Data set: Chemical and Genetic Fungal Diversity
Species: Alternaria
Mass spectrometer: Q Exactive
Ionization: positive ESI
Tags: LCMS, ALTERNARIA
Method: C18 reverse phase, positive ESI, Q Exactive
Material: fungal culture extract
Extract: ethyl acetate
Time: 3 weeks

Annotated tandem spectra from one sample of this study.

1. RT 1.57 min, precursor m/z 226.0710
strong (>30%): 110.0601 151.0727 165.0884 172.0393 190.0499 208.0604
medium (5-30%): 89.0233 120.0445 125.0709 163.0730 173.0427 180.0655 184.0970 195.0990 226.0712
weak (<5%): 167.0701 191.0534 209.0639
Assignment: C10H12NO5+; most likely C10H11NO5 as [M+H]+. No structure assigned.
Peak assignments: 226.0712: C10H12NO5+ (precursor) | 208.0604: C10H10NO4+ (loss of H2O) | 190.0499: C10H8NO3+ (loss of 2 H2O) | 180.0655: C9H10NO3+ (loss of CH2O2) | 172.0393: C10H6NO2+ (loss of 3 H2O) | 167.0701: C9H11O3+ (loss of CHNO2) | 120.0445: C7H6NO+ (loss of C3H6O4) | 110.0601: C6H8NO+ (loss of C4H4O4) | 89.0233: C3H5O3+ (loss of C7H7NO2)
Chance of each structure for C10H11NO5 [M+H]+: O=C(O)CC(O)C(=O)Nc1ccccc1O (in silico) (7%) | O=C(CC(O)C(=O)O)Nc1ccccc1O (in silico) (3%) | not listed (90%)

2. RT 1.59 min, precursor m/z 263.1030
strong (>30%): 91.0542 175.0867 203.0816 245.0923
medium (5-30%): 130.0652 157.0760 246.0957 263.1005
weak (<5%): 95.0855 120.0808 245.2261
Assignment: C13H15N2O4+; most likely C13H14N2O4 as [M+H]+. No structure assigned. Likely class: Carboxylic acids and derivatives.
Peak assignments: 263.1005: C13H15N2O4+ (precursor) | 245.0923: C13H13N2O3+ (loss of H2O) | 203.0816: C11H11N2O2+ (loss of C2H4O2) | 175.0867: C10H11N2O+ (loss of C3H4O3) | 157.0760: C10H9N2+ (loss of C3H6O4) | 130.0652: C9H8N+ (loss of C4H7NO4) | 120.0808: C8H10N+ (loss of C5H5NO4) | 95.0855: C7H11+ (loss of C6H4N2O4) | 91.0542: C7H7+ (loss of C6H8N2O4)
Chance of each structure for C13H14N2O4 [M+H]+: O=C(O)CC1NC(=O)C(Cc2ccccc2)NC1=O (46%) | not listed (54%)

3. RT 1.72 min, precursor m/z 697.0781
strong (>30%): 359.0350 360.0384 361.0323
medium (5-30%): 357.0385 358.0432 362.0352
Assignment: Not annotated.

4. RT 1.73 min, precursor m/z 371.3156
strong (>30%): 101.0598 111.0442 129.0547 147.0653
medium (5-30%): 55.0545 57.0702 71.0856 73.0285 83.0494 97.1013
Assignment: Di(2-ethylhexyl) adipate, C22H42O4, [M+H]+, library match (level 2). SMILES CCCCC(CC)COC(=O)CCCCC(=O)OCC(CC)CCCC Stereochemistry is not determined. Belongs to Lipids and lipid-like molecules / Fatty Acyls.
Peak assignments: 147.0653: C6H11O4+ | 129.0547: C6H9O3+ | 111.0442: C6H7O2+ | 101.0598: C5H9O2+ | 71.0856: C5H11+ | 57.0702: C4H9+ from *CCCC | 55.0545: C4H7+

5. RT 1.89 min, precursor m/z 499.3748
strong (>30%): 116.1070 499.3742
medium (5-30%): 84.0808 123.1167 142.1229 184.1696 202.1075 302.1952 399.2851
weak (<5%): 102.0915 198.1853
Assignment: C27H51N2O6+; most likely C27H50N2O6 as [M+H]+. No structure assigned.
Peak assignments: 499.3742: C27H51N2O6+ (precursor) | 399.2851: C21H39N2O5+ (loss of C6H12O) | 202.1075: C9H16NO4+ | 198.1853: C12H24NO+ | 184.1696: C11H22NO+ | 142.1229: C8H16NO+ | 123.1167: C9H15+ | 116.1070: C6H14NO+ | 102.0915: C5H12NO+ | 84.0808: C5H10N+

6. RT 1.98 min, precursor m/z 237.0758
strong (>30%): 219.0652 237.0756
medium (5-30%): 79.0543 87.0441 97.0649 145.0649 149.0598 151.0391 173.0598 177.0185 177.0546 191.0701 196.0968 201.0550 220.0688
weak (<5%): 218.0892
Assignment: Ion formula C12H13O5+; adduct and structure open.
Peak assignments: 237.0756: C12H13O5+ (precursor) | 219.0652: C12H11O4+ (loss of H2O) | 201.0550: C12H9O3+ (loss of 2 H2O) | 191.0701: C11H11O3+ (loss of CH2O2) | 177.0546: C10H9O3+ (loss of C2H4O2) | 177.0185: C9H5O4+ (loss of C3H8O) | 173.0598: C11H9O2+ (loss of CH2O2 + H2O) | 151.0391: C8H7O3+ (loss of C4H6O2) | 149.0598: C9H9O2+ (loss of C3H4O3) | 145.0649: C10H9O+ (loss of C2H4O4) | 97.0649: C6H9O+ (loss of C6H4O4) | 87.0441: C4H7O2+ (loss of C8H6O3) | 79.0543: C6H7+ (loss of C6H6O5)

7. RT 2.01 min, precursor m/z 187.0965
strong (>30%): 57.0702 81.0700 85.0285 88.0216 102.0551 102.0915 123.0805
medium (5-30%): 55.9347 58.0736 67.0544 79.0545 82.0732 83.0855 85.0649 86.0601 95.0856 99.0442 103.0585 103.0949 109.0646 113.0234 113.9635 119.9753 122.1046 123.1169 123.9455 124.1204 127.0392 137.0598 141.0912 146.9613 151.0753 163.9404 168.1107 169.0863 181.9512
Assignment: C9H15O4+; most likely C9H14O4 as [M+H]+. No structure assigned.
Peak assignments: 169.0863: C9H13O3+ (loss of H2O) | 151.0753: C9H11O2+ (loss of 2 H2O) | 141.0912: C8H13O2+ (loss of CH2O2) | 137.0598: C8H9O2+ (loss of CH6O2) | 127.0392: C6H7O3+ (loss of C3H8O) | 123.0805: C8H11O+ (loss of CH2O2 + H2O) | 113.0234: C5H5O3+ (loss of C4H10O) | 109.0646: C7H9O+ (loss of C2H6O3) | 99.0442: C5H7O2+ (loss of C4H8O2) | 95.0856: C7H11+ (loss of C2H4O4) | 85.0649: C5H9O+ (loss of C4H6O3) | 85.0285: C4H5O2+ (loss of C5H10O2) | 83.0855: C6H11+ (loss of C3H4O4) | 81.0700: C6H9+ (loss of C3H6O4) | 79.0545: C6H7+ (loss of C3H8O4) | 67.0544: C5H7+ (loss of C4H8O4) | 57.0702: C4H9+ (loss of C5H6O4)

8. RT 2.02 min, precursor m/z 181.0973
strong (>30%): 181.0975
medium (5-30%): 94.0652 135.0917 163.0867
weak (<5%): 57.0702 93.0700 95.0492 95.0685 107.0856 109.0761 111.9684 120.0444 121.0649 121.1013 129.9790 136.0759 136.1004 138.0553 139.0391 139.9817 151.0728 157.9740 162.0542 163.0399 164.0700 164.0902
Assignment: Ion formula C9H13N2O2+; adduct and structure open.
Peak assignments: 181.0975: C9H13N2O2+ (precursor) | 164.0700: C9H10NO2+ (loss of NH3) | 163.0867: C9H11N2O+ (loss of H2O) | 138.0553: C7H8NO2+ (loss of C2H5N) | 136.0759: C8H10NO+ (loss of CH3NO) | 135.0917: C8H11N2+ (loss of CH2O2) | 121.0649: C8H9O+ (loss of CH4N2O) | 120.0444: C7H6NO+ (loss of C2H7NO) | 109.0761: C6H9N2+ (loss of C3H4O2) | 107.0856: C8H11+ (loss of CH2N2O2) | 95.0492: C6H7O+ (loss of C3H6N2O) | 94.0652: C6H8N+ (loss of C3H5NO2) | 93.0700: C7H9+ (loss of C2H4N2O2) | 57.0702: C4H9+ (loss of C5H4N2O2)

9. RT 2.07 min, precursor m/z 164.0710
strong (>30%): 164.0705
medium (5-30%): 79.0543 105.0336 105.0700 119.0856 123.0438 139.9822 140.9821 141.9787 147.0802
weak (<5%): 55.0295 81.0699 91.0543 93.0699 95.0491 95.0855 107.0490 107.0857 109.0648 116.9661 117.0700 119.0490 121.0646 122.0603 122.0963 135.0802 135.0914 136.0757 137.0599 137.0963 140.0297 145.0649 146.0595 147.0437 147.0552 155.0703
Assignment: Ion formula C9H10NO2+; adduct and structure open.
Peak assignments: 164.0705: C9H10NO2+ (precursor) | 147.0437: C9H7O2+ (loss of NH3) | 146.0595: C9H8NO+ (loss of H2O) | 137.0599: C8H9O2+ (loss of HCN) | 136.0757: C8H10NO+ (loss of CO) | 123.0438: C7H7O2+ (loss of C2H3N) | 122.0603: C7H8NO+ (loss of C2H2O) | 121.0646: C8H9O+ (loss of HNCO) | 119.0490: C8H7O+ (loss of CH3NO) | 109.0648: C7H9O+ (loss of C2HNO) | 107.0490: C7H7O+ (loss of C2H3NO) | 105.0700: C8H9+ (loss of CHNO2) | 105.0336: C7H5O+ (loss of C2H5NO) | 95.0491: C6H7O+ (loss of C3H3NO) | 93.0699: C7H9+ (loss of C2HNO2) | 91.0543: C7H7+ (loss of C2H3NO2) | 81.0699: C6H9+ (loss of C3HNO2) | 79.0543: C6H7+ (loss of C3H3NO2)

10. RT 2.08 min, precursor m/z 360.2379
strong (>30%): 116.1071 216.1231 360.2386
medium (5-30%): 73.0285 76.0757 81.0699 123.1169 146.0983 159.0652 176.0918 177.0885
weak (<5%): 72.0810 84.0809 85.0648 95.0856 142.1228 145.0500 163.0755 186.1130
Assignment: C18H34NO6+; most likely C18H33NO6 as [M+H]+. No structure assigned.
Peak assignments: 360.2386: C18H34NO6+ (precursor) | 216.1231: C10H18NO4+ (loss of C8H16O2) | 186.1130: C9H16NO3+ (loss of C9H18O3) | 176.0918: C7H14NO4+ (loss of C11H20O2) | 163.0755: C10H11O2+ (loss of C8H23NO4) | 159.0652: C7H11O4+ | 145.0500: C6H9O4+ | 142.1228: C8H16NO+ | 123.1169: C9H15+ | 116.1071: C6H14NO+ | 95.0856: C7H11+ | 85.0648: C5H9O+ | 84.0809: C5H10N+ | 81.0699: C6H9+ | 76.0757: C3H10NO+ | 73.0285: C3H5O2+ | 72.0810: C4H10N+

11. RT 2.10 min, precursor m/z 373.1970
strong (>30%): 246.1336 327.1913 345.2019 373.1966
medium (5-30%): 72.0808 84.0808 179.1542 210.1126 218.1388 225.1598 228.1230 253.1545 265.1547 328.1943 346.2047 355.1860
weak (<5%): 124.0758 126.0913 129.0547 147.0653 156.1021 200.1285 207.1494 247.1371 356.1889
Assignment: Ion formula C17H29N2O7+; adduct and structure open.
Peak assignments: 373.1966: C17H29N2O7+ (precursor) | 355.1860: C17H27N2O6+ (loss of H2O) | 345.2019: C16H29N2O6+ (loss of CO) | 327.1913: C16H27N2O5+ (loss of CH2O2) | 265.1547: C14H21N2O3+ (loss of C3H8O4) | 253.1545: C13H21N2O3+ (loss of C4H8O4) | 246.1336: C11H20NO5+ (loss of C6H9NO2) | 228.1230: C11H18NO4+ (loss of C6H11NO3) | 225.1598: C12H21N2O2+ (loss of C5H8O5) | 218.1388: C10H20NO4+ (loss of C7H9NO3) | 210.1126: C11H16NO3+ (loss of C6H13NO4) | 207.1494: C12H19N2O+ (loss of C5H10O6) | 200.1285: C10H18NO3+ (loss of C7H11NO4) | 179.1542: C11H19N2+ (loss of C6H10O7) | 156.1021: C8H14NO2+ | 147.0653: C6H11O4+ | 129.0547: C6H9O3+ | 126.0913: C7H12NO+ | 124.0758: C7H10NO+ | 84.0808: C5H10N+ | 72.0808: C4H10N+

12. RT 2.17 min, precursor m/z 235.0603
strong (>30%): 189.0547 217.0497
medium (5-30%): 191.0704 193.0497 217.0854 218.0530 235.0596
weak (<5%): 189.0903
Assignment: Ion formula C12H11O5+; adduct and structure open.
Peak assignments: 235.0596: C12H11O5+ (precursor) | 217.0497: C12H9O4+ (loss of H2O) | 193.0497: C10H9O4+ (loss of C2H2O) | 191.0704: C11H11O3+ (loss of CO2) | 189.0547: C11H9O3+ (loss of CH2O2)

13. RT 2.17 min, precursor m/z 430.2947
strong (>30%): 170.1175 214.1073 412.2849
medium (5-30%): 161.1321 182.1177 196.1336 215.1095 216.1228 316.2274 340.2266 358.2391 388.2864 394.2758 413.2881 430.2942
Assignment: Level 2: C26H39NO4 | [M+H]+ | CCC(C)c1c(O)c(C(=O)C2C3C(C)CC(C)CC3C=CC2C2(C)OC2C)c(O)n1C.
Peak assignments: 430.2942: C26H40NO4+ (precursor) | 412.2849: C26H38NO3+ (loss of H2O) | 340.2266: C22H30NO2+ (loss of C4H10O2) | 316.2274: C20H30NO2+ (loss of C6H10O2) | 214.1073: C10H16NO4+ | 196.1336: C11H18NO2+ | 182.1177: C10H16NO2+ | 170.1175: C9H16NO2+ from *c1c(O)c(C(C)CC)n(C)c1O | 161.1321: C12H17+

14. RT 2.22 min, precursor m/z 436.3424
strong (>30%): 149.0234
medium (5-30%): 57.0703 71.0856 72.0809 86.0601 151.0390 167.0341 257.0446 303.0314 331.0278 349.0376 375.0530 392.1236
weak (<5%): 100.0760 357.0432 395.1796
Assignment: Ion formula C26H46NO4+; adduct and structure open. Likely class: Benzene and substituted derivatives.
Peak assignments: 167.0341: C8H7O4+ | 151.0390: C8H7O3+ | 149.0234: C8H5O3+ | 71.0856: C5H11+ | 57.0703: C4H9+

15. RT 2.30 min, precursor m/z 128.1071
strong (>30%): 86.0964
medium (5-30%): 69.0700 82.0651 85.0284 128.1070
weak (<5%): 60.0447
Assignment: Ion formula C7H14NO+; adduct and structure open.
Peak assignments: 128.1070: C7H14NO+ (precursor) | 86.0964: C5H12N+ (loss of C2H2O) | 82.0651: C5H8N+ (loss of C2H6O) | 69.0700: C5H9+ (loss of C2H5NO) | 60.0447: C2H6NO+ (loss of C5H8)
Chance of each structure: 3-Amino-5-methylhexanoic acid, CC(C)CC(N)CC(=O)O as [M+H-H2O]+ (24%) | 4-butylazetidin-2-one, CCCCC1CC(=O)N1 as [M+H]+ (5%) | 3-Amino-4-methylhexanoic acid, CCC(C)C(N)CC(=O)O as [M+H-H2O]+ (4%) | 4-(2-methylpropyl)azetidin-2-one, CC(C)CC1CC(=O)N1 as [M+H]+ (3%) | not listed (64%)

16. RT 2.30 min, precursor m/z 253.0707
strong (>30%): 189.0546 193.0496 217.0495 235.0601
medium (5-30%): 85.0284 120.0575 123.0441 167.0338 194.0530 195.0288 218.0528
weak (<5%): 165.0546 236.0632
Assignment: C12H13O6+; most likely C12H12O6 as [M+H]+. No structure assigned.
Peak assignments: 235.0601: C12H11O5+ (loss of H2O) | 217.0495: C12H9O4+ (loss of 2 H2O) | 195.0288: C9H7O5+ (loss of C3H6O) | 193.0496: C10H9O4+ (loss of C2H4O2) | 189.0546: C11H9O3+ (loss of CH2O2 + H2O) | 167.0338: C8H7O4+ (loss of C4H6O2) | 165.0546: C9H9O3+ (loss of C3H4O3) | 123.0441: C7H7O2+ (loss of C5H6O4) | 85.0284: C4H5O2+ (loss of C8H8O4)
Chance of each structure for C12H12O6 [M+H]+: CC1(O)CC(=O)c2c(CC(=O)O)cc(O)cc2O1 (in silico) (12%) | not listed (88%)

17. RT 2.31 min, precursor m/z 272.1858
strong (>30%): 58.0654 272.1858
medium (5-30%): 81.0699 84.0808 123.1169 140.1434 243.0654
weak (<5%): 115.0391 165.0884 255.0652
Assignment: C14H26NO4+; most likely C14H25NO4 as [M+H]+. No structure assigned. Likely class: Fatty Acyls.
Peak assignments: 272.1858: C14H26NO4+ (precursor) | 140.1434: C9H18N+ (loss of C5H8O4) | 123.1169: C9H15+ (loss of C5H11NO4) | 115.0391: C5H7O3+ (loss of C9H19NO) | 84.0808: C5H10N+ (loss of C9H16O4) | 81.0699: C6H9+ (loss of C8H17NO4) | 58.0654: C3H8N+
Chance of each structure for C14H25NO4 [M+H]+: COC(=O)CCC(=O)OC1CC(C)(C)NC(C)(C)C1 (25%) | CC1(C)CC(OC(=O)CCCC(=O)O)CC(C)(C)N1 (23%) | CC(CC(=O)OC1CC(C)(C)NC(C)(C)C1)C(=O)O (4%) | not listed (48%)

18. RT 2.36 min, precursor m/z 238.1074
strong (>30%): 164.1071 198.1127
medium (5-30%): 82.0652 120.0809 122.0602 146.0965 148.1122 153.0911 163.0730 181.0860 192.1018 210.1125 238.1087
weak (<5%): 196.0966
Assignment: Ion formula C12H16NO4+; adduct and structure open.
Peak assignments: 238.1087: C12H16NO4+ (precursor) | 210.1125: C11H16NO3+ (loss of CO) | 196.0966: C10H14NO3+ (loss of C2H2O) | 192.1018: C11H14NO2+ (loss of CH2O2) | 181.0860: C10H13O3+ (loss of C2H3NO) | 164.1071: C10H14NO+ (loss of C2H2O3) | 153.0911: C9H13O2+ (loss of C3H3NO2) | 148.1122: C10H14N+ (loss of C2H2O4) | 146.0965: C10H12N+ (loss of C2H4O4) | 122.0602: C7H8NO+ (loss of C5H8O3) | 120.0809: C8H10N+ (loss of C4H6O4) | 82.0652: C5H8N+ (loss of C7H8O4)
